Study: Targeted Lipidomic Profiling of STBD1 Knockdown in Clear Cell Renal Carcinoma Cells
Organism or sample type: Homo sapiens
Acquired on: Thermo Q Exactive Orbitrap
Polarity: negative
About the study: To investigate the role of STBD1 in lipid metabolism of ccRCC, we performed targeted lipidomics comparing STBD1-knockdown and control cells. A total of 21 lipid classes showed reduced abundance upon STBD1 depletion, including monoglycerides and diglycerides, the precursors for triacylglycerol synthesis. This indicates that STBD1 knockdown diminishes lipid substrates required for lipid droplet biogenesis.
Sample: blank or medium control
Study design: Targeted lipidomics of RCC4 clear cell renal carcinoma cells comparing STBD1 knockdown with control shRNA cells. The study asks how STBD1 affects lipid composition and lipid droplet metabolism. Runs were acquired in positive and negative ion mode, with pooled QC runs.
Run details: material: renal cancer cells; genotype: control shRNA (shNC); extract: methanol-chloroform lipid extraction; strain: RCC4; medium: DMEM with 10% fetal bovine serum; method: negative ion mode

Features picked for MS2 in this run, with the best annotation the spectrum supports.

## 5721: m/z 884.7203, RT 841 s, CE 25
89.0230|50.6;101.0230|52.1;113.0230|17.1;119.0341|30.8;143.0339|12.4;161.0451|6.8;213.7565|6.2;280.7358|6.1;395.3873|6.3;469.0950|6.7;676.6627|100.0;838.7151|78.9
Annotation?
Ion formula C51H98NO10-; adduct and structure open.
Assigned peaks: 119.0341 C4H7O4-; 161.0451 C6H9O5-; 676.6627 C44H86NO3-; 838.7151 C50H96NO8- (loss of CH2O2)

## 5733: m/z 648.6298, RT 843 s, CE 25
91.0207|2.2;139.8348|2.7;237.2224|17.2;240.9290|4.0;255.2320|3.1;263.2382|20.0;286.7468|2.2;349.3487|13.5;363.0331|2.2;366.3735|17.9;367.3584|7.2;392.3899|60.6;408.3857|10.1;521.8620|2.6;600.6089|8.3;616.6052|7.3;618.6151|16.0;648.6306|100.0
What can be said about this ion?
Level 3: C42H83NO3 | [M-H]- | Cer 42:1;O2 or isomer. Sum composition; the individual chains are not resolved.
Assigned peaks: 237.2224 C16H29O-; 263.2382 C18H31O-; 366.3735 C24H48NO-; 367.3584 C24H47O2-; 392.3899 C26H50NO-; 408.3857 C26H50NO2-; 648.6306 C42H82NO3- (precursor)

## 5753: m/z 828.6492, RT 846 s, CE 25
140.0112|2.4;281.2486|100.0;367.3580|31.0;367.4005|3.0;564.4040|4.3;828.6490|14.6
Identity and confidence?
Lipid: PE 18:1_24:0 (C47H92NO8P, [M-H]-).
Assigned peaks: 281.2486 C18H33O2-; 367.3580 C24H47O2-; 564.4040 C29H59NO7P-; 828.6490 C47H91NO8P- (precursor)

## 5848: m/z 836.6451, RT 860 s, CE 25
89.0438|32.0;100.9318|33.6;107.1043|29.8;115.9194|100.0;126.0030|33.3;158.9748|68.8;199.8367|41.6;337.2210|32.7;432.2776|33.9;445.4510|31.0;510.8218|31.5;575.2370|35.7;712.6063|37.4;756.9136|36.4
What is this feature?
No annotation.

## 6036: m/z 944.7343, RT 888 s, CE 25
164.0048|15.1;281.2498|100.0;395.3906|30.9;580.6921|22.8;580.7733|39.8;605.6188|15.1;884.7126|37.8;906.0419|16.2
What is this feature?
Fragments are those of a phosphatidylcholine. Mass fits PC 18:1_26:0, C52H102NO8P, as [M+HCOO]-. Double-bond positions are not determined.
Assigned peaks: 884.7126 C51H99NO8P- (loss of C2H4O2)

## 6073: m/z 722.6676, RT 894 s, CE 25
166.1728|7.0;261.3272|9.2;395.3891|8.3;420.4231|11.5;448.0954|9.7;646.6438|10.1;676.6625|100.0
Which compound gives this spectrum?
Ion formula C45H88NO5-; adduct and structure open. Class: Sphingolipids.
Assigned peaks: 395.3891 C26H51O2-; 676.6625 C44H86NO3- (loss of CH2O2)

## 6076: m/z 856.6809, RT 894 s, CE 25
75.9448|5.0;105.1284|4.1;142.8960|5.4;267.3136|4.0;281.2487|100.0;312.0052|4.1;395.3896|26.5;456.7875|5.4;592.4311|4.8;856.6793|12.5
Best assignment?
[M-H]- of PE 44:1, C49H96NO8P.
Assigned peaks: 281.2487 C18H33O2-; 395.3896 C26H51O2-; 856.6793 C49H95NO8P- (precursor)

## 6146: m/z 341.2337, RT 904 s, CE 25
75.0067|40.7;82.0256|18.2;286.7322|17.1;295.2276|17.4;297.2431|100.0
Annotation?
Ion formula C19H33O5-; adduct and structure open.
Assigned peaks: 295.2276 C18H31O3- (loss of CH2O2); 297.2431 C18H33O3- (loss of CO2)

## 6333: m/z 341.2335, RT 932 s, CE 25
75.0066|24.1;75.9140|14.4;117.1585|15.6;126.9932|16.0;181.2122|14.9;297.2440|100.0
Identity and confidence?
Ion formula C19H33O5-; adduct and structure open.
Assigned peaks: 297.2440 C18H33O3- (loss of CO2)

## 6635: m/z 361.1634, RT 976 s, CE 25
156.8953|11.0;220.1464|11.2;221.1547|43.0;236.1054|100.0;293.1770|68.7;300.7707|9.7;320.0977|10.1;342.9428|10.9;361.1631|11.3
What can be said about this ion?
Likely formula C17H26O4 ([M-H+HCOONa]-, ion C18H26NaO6-). Another ion of the same compound would help confirm this.
Assigned peaks: 220.1464 C14H20O2-•; 221.1547 C14H21O2-; 236.1054 C13H16O4-•; 361.1631 C18H26NaO6- (precursor)

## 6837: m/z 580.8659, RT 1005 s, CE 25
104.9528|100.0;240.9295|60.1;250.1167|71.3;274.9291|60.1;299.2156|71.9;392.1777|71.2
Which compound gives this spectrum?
Unassigned.

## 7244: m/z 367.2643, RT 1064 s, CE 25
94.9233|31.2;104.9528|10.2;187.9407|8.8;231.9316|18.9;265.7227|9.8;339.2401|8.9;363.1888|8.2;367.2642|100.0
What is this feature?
Unassigned.

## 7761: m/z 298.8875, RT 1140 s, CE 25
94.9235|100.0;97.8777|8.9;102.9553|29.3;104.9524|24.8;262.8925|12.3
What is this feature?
No confident match or formula.

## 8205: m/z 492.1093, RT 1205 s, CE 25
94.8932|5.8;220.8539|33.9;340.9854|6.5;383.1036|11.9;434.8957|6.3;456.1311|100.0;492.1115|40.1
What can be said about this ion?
Unknown.

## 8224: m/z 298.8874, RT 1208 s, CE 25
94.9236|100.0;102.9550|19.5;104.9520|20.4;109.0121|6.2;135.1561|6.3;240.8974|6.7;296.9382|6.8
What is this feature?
Unknown.

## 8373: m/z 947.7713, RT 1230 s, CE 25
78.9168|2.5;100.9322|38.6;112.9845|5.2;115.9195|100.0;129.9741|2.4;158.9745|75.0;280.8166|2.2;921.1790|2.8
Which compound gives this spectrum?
No confident match or formula.

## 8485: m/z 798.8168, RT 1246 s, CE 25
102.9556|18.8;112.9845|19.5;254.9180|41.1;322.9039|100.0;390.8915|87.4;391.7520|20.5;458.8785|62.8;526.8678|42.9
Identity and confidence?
No annotation.

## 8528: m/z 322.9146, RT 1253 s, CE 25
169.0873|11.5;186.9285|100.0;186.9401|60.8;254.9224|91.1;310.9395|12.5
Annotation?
No confident match or formula.

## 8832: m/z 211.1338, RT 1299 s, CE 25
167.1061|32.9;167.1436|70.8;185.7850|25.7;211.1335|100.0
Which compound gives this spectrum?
Likely formula C12H20O3 ([M-H]-, ion C12H19O3-).
Assigned peaks: 167.1436 C11H19O- (loss of CO2); 211.1335 C12H19O3- (precursor)

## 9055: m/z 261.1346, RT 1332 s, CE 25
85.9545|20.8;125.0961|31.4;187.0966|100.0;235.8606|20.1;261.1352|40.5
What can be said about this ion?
Ion formula C12H21O6-; adduct and structure open.
Assigned peaks: 187.0966 C9H15O4- (loss of C3H6O2); 261.1352 C12H21O6- (precursor)
